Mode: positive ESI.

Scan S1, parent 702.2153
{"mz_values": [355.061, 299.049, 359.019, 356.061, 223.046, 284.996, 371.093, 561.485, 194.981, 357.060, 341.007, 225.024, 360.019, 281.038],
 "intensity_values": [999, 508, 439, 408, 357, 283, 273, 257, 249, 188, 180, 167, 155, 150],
 "annotation": ["", "", "", "", "C7H11O8+", "", "", "", "C4H2FNO7+•", "", "", "C6H9O9+", "", ""]}
Identity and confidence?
Level 4: C30H34F3N3O13 | [M+H]+. Retention 6.9 min.

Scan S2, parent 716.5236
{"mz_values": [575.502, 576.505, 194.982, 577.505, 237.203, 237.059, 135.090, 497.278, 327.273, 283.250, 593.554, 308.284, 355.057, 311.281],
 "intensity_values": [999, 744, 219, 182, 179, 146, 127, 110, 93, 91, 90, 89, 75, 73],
 "annotation": ["C37H67O4+", "", "", "", "", "", "", "", "", "", "", "", "", ""]}
Identity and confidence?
Level 3: PE 34:2 | C39H74NO8P | [M+H]+. Retention 7.5 min.

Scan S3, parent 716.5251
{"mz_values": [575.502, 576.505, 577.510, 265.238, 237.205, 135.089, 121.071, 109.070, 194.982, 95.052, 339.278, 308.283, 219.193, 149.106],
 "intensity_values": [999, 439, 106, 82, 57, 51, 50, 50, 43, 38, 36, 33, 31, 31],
 "annotation": ["C37H67O4+", "", "", "", "", "", "", "", "", "", "", "", "", ""]}
Identity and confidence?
[M+H]+ of PE 34:2, C39H74NO8P (rule-based lipid annotation). Only the total of carbons and double bonds is known. Retention 6.9 min.

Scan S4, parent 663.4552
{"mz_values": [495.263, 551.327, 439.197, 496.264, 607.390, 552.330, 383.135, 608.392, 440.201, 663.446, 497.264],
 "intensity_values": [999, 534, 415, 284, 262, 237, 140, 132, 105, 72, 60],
 "annotation": ["", "C34H48O4P+", "", "", "C38H56O4P+ (C4H8 lost)", "", "", "", "", "precursor", ""]}
Which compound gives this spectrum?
Neutral formula C42H63O4P ([M+H]+); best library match Tris(2,4-di-tert-butylphenyl)phosphate, SMILES CC(C)(C)c1ccc(OP(=O)(Oc2ccc(C(C)(C)C)cc2C(C)(C)C)Oc2ccc(C(C)(C)C)cc2C(C)(C)C)c(C(C)(C)C)c1. Isomers are not excluded. Class: Organic acids and derivatives > Organic phosphoric acids and derivatives. Retention 8.3 min.

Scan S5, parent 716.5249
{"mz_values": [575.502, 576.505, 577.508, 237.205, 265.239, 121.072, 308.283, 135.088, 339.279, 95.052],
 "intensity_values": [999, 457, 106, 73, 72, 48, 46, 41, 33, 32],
 "annotation": ["C37H67O4+", "", "", "", "", "", "", "", "", ""]}
What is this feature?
Lipid: PE 34:2 (C39H74NO8P, [M+H]+). Retention 6.9 min.

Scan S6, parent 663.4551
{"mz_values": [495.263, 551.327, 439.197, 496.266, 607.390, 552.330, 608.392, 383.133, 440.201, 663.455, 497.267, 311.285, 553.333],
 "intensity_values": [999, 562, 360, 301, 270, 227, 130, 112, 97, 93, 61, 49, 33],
 "annotation": ["", "C34H48O4P+", "", "", "C38H56O4P+ (C4H8 lost)", "", "", "", "", "precursor", "", "", ""]}
Annotation?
Level 2: Tris(2,4-di-tert-butylphenyl)phosphate | C42H63O4P | [M+H]+ | c1(OP(=O)(Oc2ccc(C(C)(C)C)cc2C(C)(C)C)Oc2ccc(C(C)(C)C)cc2C(C)(C)C)ccc(C(C)(C)C)cc1C(C)(C)C. Class: Organic acids and derivatives / Organic phosphoric acids and derivatives. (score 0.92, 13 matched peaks). Retention 7.3 min.

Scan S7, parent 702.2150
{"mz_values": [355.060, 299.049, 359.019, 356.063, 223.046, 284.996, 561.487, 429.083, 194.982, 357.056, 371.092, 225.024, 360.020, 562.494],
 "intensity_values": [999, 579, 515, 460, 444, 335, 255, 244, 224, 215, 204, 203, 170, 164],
 "annotation": ["", "", "", "", "C7H11O8+", "", "", "", "", "", "", "C6H9O9+", "", ""]}
Which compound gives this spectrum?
Formula only (level 4): C30H34F3N3O13, [M+H]+. Retention 6.9 min.

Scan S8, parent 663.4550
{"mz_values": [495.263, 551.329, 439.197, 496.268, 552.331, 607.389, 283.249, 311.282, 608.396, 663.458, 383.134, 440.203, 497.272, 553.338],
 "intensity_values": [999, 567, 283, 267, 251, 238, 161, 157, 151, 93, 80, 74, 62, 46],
 "annotation": ["", "C34H48O4P+", "", "", "", "", "", "", "", "precursor", "", "", "", ""]}
Annotation?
[M+H]+ of Tris(2,4-di-tert-butylphenyl)phosphate (C42H63O4P); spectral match. CC(C)(C)c1ccc(OP(=O)(Oc2ccc(C(C)(C)C)cc2C(C)(C)C)Oc2ccc(C(C)(C)C)cc2C(C)(C)C)c(C(C)(C)C)c1 A positional isomer or stereoisomer could give the same spectrum. Compound class: Organic acids and derivatives / Organic phosphoric acids and derivatives. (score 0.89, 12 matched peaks). Retention 7.1 min.

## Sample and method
Sample origin: Staphylococcus sp.
Acquired on: impact HD
Setting: human skin isolate
Material: culture extract of skin isolate
Medium: TSB
Extract: SPE HLB, 100% MeOH elution
Title: Human Skin Microbiome Isolates
